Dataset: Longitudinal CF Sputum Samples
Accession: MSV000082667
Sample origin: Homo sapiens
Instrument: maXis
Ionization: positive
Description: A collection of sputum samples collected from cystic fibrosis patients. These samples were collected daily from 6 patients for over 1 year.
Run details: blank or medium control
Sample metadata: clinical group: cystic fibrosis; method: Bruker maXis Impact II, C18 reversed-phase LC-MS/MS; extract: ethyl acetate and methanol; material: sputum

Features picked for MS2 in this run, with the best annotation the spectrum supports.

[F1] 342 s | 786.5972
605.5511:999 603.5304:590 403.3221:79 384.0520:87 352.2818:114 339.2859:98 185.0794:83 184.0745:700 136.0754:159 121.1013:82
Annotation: PC 36:2, C44H84NO8P, [M+H]+; phosphatidylcholine by its class-specific fragments.
Fragment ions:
121.1013: C9H13+
136.0754: C8H10NO+
339.2859: C21H39O3+
352.2818: C21H38NO3+
605.5511: C39H73O4+

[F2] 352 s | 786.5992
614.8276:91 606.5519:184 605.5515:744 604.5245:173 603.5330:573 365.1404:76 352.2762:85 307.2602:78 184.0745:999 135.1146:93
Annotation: PC 36:2, C44H84NO8P, [M+H]+; phosphatidylcholine by its class-specific fragments.
Fragment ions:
307.2602: C20H35O2+
603.5330: C39H71O4+
605.5515: C39H73O4+

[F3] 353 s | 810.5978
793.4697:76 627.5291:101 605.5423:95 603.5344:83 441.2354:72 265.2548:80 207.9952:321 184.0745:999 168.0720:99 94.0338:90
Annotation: Fragments are those of a phosphatidylcholine. Mass fits PC 38:4, C46H84NO8P, as [M+H]+.
Fragment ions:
603.5344: C39H71O4+

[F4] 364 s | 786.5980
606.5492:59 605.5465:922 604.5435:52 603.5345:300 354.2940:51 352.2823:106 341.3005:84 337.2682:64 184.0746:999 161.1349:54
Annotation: [M+H]+ of PC 36:2, C44H84NO8P (rule-based lipid annotation). Sum composition; the individual chains are not resolved.
Fragment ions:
352.2823: C21H38NO3+
603.5345: C39H71O4+
605.5465: C39H73O4+

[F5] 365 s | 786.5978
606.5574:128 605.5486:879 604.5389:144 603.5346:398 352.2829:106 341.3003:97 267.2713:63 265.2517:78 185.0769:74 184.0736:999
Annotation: [M+H]+ of PC 36:2, C44H84NO8P (rule-based lipid annotation).
Fragment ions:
265.2517: C18H33O+
352.2829: C21H38NO3+
603.5346: C39H71O4+
605.5486: C39H73O4+
